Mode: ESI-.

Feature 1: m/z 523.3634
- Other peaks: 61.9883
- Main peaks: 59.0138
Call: Composition C30H51O7-; not identified further. CE 27.5.
Peak formulas, by exact mass: 59.0138 C2H3O2-
Ranked candidates for C29H50O5 [M+HCOO]-: CC(=O)OC1CCC2(C)C3CCC4(C)C(C(C)CCCC(C)C)CCC4C3CC(O)C2(O)C1O, p=0.14 | CC(=O)OC1CC2C3CCC(O)(C(C)CCCC(C)C)C3(C)CCC2C2(C)CCC(O)CC12O, p=0.04 | not listed, p=0.82

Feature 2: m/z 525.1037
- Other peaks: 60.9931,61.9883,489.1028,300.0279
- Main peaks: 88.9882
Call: Formula C26H22O12 ([M-H]-), rings plus double bonds: 16. No structure assigned. CE 27.5.
Peak formulas, by exact mass: 60.9931 CHO3- | 88.9882 C2HO4-

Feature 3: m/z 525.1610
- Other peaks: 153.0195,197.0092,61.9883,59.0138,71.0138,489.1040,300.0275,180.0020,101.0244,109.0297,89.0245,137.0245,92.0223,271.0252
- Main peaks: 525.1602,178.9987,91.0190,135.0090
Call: Ion C24H29O13-, likely [M-H]- of C24H30O13; structure open. CE 27.5.
Peak formulas, by exact mass: 59.0138 C2H3O2- | 71.0138 C3H3O2- | 153.0195 C7H5O4- | 197.0092 C8H5O6- | 525.1602 precursor

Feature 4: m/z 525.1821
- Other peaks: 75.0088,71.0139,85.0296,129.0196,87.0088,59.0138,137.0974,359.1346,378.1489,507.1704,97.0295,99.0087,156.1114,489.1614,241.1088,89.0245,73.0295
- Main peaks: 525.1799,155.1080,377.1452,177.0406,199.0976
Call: Composition C21H33O15-; not identified further. CE 27.5.
Peak formulas, by exact mass: 59.0138 C2H3O2- | 71.0139 C3H3O2- | 73.0295 C3H5O2- | 75.0088 C2H3O3- | 85.0296 C4H5O2- | 87.0088 C3H3O3- | 89.0245 C3H5O3- | 97.0295 C5H5O2- | 99.0087 C4H3O3- | 129.0196 C5H5O4- | 137.0974 C9H13O- | 155.1080 C9H15O2- | 177.0406 C6H9O6- | 199.0976 C10H15O4- | 241.1088 C12H17O5- | 359.1346 C16H23O9- | 377.1452 C16H25O10- | 489.1614 C21H29O13- | 507.1704 C21H31O14- | 525.1799 precursor

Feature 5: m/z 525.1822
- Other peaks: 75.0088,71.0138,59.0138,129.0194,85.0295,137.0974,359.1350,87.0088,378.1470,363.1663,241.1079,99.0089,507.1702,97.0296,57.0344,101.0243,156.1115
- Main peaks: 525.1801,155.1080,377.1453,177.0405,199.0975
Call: Composition C21H33O15-; not identified further. CE 27.5.
Peak formulas, by exact mass: 57.0344 C3H5O- | 59.0138 C2H3O2- | 71.0138 C3H3O2- | 75.0088 C2H3O3- | 85.0295 C4H5O2- | 87.0088 C3H3O3- | 97.0296 C5H5O2- | 99.0089 C4H3O3- | 101.0243 C4H5O3- | 129.0194 C5H5O4- | 137.0974 C9H13O- | 155.1080 C9H15O2- | 177.0405 C6H9O6- | 199.0975 C10H15O4- | 241.1079 C12H17O5- | 359.1350 C16H23O9- | 363.1663 C16H27O9- | 377.1453 C16H25O10- | 525.1801 precursor

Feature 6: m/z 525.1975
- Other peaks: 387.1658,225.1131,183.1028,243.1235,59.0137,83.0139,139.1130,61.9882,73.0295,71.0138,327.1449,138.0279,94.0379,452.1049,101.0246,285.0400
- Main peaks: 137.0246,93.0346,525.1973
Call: Ion C25H33O12-, likely [M-H]- of C25H34O12; structure open. CE 27.5.
Peak formulas, by exact mass: 59.0137 C2H3O2- | 71.0138 C3H3O2- | 73.0295 C3H5O2- | 83.0139 C4H3O2- | 93.0346 C6H5O- | 137.0246 C7H5O3- | 139.1130 C9H15O- | 183.1028 C10H15O3- | 225.1131 C12H17O4- | 243.1235 C12H19O5- | 327.1449 C16H23O7- | 387.1658 C18H27O9- | 525.1973 precursor

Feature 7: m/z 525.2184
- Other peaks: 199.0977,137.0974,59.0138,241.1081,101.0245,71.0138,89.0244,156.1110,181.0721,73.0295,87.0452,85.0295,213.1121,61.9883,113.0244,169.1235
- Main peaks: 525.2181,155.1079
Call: Composition C22H37O14-; not identified further. Class: Saccharolipids. CE 27.5.
Peak formulas, by exact mass: 59.0138 C2H3O2- | 71.0138 C3H3O2- | 73.0295 C3H5O2- | 85.0295 C4H5O2- | 87.0452 C4H7O2- | 89.0244 C3H5O3- | 101.0245 C4H5O3- | 137.0974 C9H13O- | 155.1079 C9H15O2- | 181.0721 C6H13O6- | 199.0977 C10H15O4- | 241.1081 C12H17O5- | 525.2181 precursor

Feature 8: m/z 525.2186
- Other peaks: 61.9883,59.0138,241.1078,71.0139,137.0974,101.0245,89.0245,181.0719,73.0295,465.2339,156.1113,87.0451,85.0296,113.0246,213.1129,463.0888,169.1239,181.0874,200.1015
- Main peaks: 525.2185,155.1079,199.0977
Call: Composition C22H37O14-; not identified further. CE 27.5.
Peak formulas, by exact mass: 59.0138 C2H3O2- | 71.0139 C3H3O2- | 73.0295 C3H5O2- | 85.0296 C4H5O2- | 87.0451 C4H7O2- | 89.0245 C3H5O3- | 101.0245 C4H5O3- | 113.0246 C5H5O3- | 137.0974 C9H13O- | 155.1079 C9H15O2- | 181.0719 C6H13O6- | 199.0977 C10H15O4- | 213.1129 C11H17O4- | 241.1078 C12H17O5- | 525.2185 precursor

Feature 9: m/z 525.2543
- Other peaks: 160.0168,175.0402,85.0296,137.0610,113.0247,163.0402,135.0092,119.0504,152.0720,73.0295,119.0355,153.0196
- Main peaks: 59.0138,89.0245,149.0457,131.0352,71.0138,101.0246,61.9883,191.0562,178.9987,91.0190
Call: Composition C23H41O13-; not identified further. CE 27.5.
Peak formulas, by exact mass: 59.0138 C2H3O2- | 71.0138 C3H3O2- | 73.0295 C3H5O2- | 85.0296 C4H5O2- | 89.0245 C3H5O3- | 101.0246 C4H5O3- | 113.0247 C5H5O3- | 119.0355 C4H7O4- | 119.0504 C8H7O- | 131.0352 C5H7O4- | 137.0610 C8H9O2- | 149.0457 C5H9O5- | 153.0196 C7H5O4- | 163.0402 C9H7O3- | 175.0402 C10H7O3- | 191.0562 C7H11O6-

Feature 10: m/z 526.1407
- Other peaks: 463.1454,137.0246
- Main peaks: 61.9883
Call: Formula only (level 4): ion C19H28NO16-; adduct uncertain. CE 27.5.

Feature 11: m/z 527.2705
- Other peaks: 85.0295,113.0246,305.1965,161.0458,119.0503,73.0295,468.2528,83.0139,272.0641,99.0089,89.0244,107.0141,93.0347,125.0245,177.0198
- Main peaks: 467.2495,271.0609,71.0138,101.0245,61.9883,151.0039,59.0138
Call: Composition C23H43O13-; not identified further. CE 27.5.
Peak formulas, by exact mass: 59.0138 C2H3O2- | 71.0138 C3H3O2- | 73.0295 C3H5O2- | 83.0139 C4H3O2- | 85.0295 C4H5O2- | 89.0244 C3H5O3- | 93.0347 C6H5O- | 99.0089 C4H3O3- | 101.0245 C4H5O3- | 113.0246 C5H5O3- | 119.0503 C8H7O- | 125.0245 C6H5O3- | 161.0458 C6H9O5- | 177.0198 C9H5O4- | 271.0609 C15H11O5- | 305.1965 C15H29O6- | 467.2495 C21H39O11-

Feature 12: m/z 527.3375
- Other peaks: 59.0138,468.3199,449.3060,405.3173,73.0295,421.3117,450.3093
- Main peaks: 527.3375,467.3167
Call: Composition C32H47O6-; not identified further. CE 27.5.
Peak formulas, by exact mass: 59.0138 C2H3O2- | 73.0295 C3H5O2- | 405.3173 C29H41O- | 421.3117 C29H41O2- | 449.3060 C30H41O3- | 467.3167 C30H43O4- | 527.3375 precursor

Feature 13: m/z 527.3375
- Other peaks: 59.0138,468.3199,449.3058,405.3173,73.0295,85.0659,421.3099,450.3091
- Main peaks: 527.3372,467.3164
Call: Composition C32H47O6-; not identified further. CE 27.5.
Peak formulas, by exact mass: 59.0138 C2H3O2- | 73.0295 C3H5O2- | 405.3173 C29H41O- | 449.3058 C30H41O3- | 467.3164 C30H43O4- | 527.3372 precursor

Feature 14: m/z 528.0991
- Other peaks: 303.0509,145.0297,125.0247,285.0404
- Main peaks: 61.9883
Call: Precursor ion composition C21H22NO15-; no structure assigned. CE 27.5.
Peak formulas, by exact mass: 125.0247 C6H5O3- | 145.0297 C9H5O2- | 303.0509 C15H11O7-

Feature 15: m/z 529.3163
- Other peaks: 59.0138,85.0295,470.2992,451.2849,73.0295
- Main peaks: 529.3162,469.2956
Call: Composition C31H45O7-; not identified further. CE 27.5.
Peak formulas, by exact mass: 59.0138 C2H3O2- | 73.0295 C3H5O2- | 85.0295 C4H5O2- | 451.2849 C29H39O4- | 469.2956 C29H41O5- | 529.3162 precursor

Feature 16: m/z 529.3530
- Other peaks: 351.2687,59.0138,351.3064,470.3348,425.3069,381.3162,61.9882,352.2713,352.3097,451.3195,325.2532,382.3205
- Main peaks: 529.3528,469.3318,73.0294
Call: Composition C32H49O6-; not identified further. CE 27.5.
Peak formulas, by exact mass: 59.0138 C2H3O2- | 73.0294 C3H5O2- | 351.2687 C25H35O- | 351.3064 C26H39- | 381.3162 C27H41O- | 425.3069 C28H41O3- | 469.3318 C30H45O4- | 529.3528 precursor

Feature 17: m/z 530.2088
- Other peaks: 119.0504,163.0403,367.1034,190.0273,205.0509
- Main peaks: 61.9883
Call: Precursor ion composition C20H36NO15-; no structure assigned. CE 27.5.
Peak formulas, by exact mass: 119.0504 C8H7O- | 163.0403 C9H7O3-

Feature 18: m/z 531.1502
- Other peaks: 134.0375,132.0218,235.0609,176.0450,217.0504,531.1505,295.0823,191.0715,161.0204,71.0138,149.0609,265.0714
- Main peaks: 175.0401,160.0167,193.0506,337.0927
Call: Composition C26H27O12-; not identified further. CE 27.5.
Peak formulas, by exact mass: 71.0138 C3H3O2- | 134.0375 C8H6O2-• | 149.0609 C9H9O2- | 175.0401 C10H7O3- | 191.0715 C11H11O3- | 193.0506 C10H9O4- | 217.0504 C12H9O4- | 235.0609 C12H11O5- | 295.0823 C14H15O7- | 337.0927 C16H17O8- | 531.1505 precursor

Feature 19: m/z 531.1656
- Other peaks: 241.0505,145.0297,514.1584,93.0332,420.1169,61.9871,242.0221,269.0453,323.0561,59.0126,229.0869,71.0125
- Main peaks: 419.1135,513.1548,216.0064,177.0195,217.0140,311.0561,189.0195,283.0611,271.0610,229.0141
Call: The ion is best explained as C30H27O9-. CE 27.5.
Peak formulas, by exact mass: 145.0297 C9H5O2- | 177.0195 C9H5O4- | 229.0869 C14H13O3- | 241.0505 C14H9O4- | 269.0453 C15H9O5- | 271.0610 C15H11O5- | 283.0611 C16H11O5- | 311.0561 C17H11O6- | 323.0561 C18H11O6- | 419.1135 C24H19O7- | 513.1548 C30H25O8-

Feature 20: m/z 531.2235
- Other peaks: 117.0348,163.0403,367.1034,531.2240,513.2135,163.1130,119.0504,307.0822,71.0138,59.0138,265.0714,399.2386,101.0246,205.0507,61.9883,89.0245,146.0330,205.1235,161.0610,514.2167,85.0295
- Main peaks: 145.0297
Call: Ion C28H35O10-, likely [M-H]- of C28H36O10; structure open. CE 27.5.
Peak formulas, by exact mass: 59.0138 C2H3O2- | 71.0138 C3H3O2- | 89.0245 C3H5O3- | 101.0246 C4H5O3- | 117.0348 C8H5O- | 119.0504 C8H7O- | 145.0297 C9H5O2- | 161.0610 C10H9O2- | 163.0403 C9H7O3- | 163.1130 C11H15O- | 205.0507 C11H9O4- | 205.1235 C13H17O2- | 265.0714 C13H13O6- | 307.0822 C15H15O7- | 367.1034 C17H19O9- | 513.2135 C28H33O9- | 531.2240 precursor

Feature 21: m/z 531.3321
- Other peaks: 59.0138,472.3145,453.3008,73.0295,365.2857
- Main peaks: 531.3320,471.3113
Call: Composition C31H47O7-; not identified further. CE 27.5.
Peak formulas, by exact mass: 59.0138 C2H3O2- | 73.0295 C3H5O2- | 453.3008 C29H41O4- | 471.3113 C29H43O5- | 531.3320 precursor

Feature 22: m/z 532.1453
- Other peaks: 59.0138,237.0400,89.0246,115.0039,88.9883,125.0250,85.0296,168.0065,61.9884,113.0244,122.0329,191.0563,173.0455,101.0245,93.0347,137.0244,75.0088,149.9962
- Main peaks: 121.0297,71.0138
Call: Level 4: C25H27NO12 | [M-H]-. CE 27.5.
Peak formulas, by exact mass: 59.0138 C2H3O2- | 71.0138 C3H3O2- | 85.0296 C4H5O2- | 88.9883 C2HO4- | 89.0246 C3H5O3- | 93.0347 C6H5O- | 101.0245 C4H5O3- | 113.0244 C5H5O3- | 115.0039 C4H3O4- | 121.0297 C7H5O2- | 125.0250 C6H5O3- | 137.0244 C7H5O3- | 173.0455 C7H9O5- | 191.0563 C7H11O6- | 237.0400 C11H9O6-

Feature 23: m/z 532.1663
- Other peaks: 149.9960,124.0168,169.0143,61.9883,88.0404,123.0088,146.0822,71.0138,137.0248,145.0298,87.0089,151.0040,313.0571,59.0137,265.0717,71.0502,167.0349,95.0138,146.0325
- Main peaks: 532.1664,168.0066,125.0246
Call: Best ion formula, uncertain: C22H30NO14-. CE 27.5.
Peak formulas, by exact mass: 59.0137 C2H3O2- | 71.0138 C3H3O2- | 71.0502 C4H7O- | 87.0089 C3H3O3- | 88.0404 C3H6NO2- | 95.0138 C5H3O2- | 124.0168 C6H4O3-• | 125.0246 C6H5O3- | 137.0248 C7H5O3- | 145.0298 C9H5O2- | 146.0822 C6H12NO3- | 167.0349 C8H7O4- | 168.0066 C7H4O5-• | 169.0143 C7H5O5- | 265.0717 C13H13O6- | 313.0571 C13H13O9- | 532.1664 precursor

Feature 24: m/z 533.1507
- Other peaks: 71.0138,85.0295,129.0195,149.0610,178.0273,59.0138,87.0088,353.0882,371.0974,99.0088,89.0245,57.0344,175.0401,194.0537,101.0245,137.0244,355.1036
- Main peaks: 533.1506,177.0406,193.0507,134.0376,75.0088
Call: Ion C22H29O15-, likely [M-H]- of C22H30O15; structure open. CE 27.5.
Peak formulas, by exact mass: 57.0344 C3H5O- | 59.0138 C2H3O2- | 71.0138 C3H3O2- | 75.0088 C2H3O3- | 85.0295 C4H5O2- | 87.0088 C3H3O3- | 89.0245 C3H5O3- | 99.0088 C4H3O3- | 101.0245 C4H5O3- | 129.0195 C5H5O4- | 134.0376 C8H6O2-• | 137.0244 C7H5O3- | 149.0610 C9H9O2- | 175.0401 C10H7O3- | 177.0406 C6H9O6- | 178.0273 C9H6O4-• | 193.0507 C10H9O4- | 353.0882 C16H17O9- | 355.1036 C16H19O9- | 371.0974 C16H19O10- | 533.1506 precursor
Ranked candidates for C22H30O15 [M-H]-: COc1cc(C=CC(=O)OCC(O)C(O)C(O)C(O)C(=O)O)ccc1OC1OC(CO)C(O)C(O)C1O (in silico), p=0.11 | not listed, p=0.89

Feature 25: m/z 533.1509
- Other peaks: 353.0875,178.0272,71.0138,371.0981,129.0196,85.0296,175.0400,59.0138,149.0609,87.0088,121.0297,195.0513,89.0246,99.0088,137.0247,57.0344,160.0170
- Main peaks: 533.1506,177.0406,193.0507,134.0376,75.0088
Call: Composition C22H29O15-; not identified further. CE 27.5.
Peak formulas, by exact mass: 57.0344 C3H5O- | 59.0138 C2H3O2- | 71.0138 C3H3O2- | 75.0088 C2H3O3- | 85.0296 C4H5O2- | 87.0088 C3H3O3- | 89.0246 C3H5O3- | 99.0088 C4H3O3- | 121.0297 C7H5O2- | 129.0196 C5H5O4- | 134.0376 C8H6O2-• | 137.0247 C7H5O3- | 149.0609 C9H9O2- | 175.0400 C10H7O3- | 177.0406 C6H9O6- | 178.0272 C9H6O4-• | 193.0507 C10H9O4- | 195.0513 C6H11O7- | 353.0875 C16H17O9- | 371.0981 C16H19O10- | 533.1506 precursor
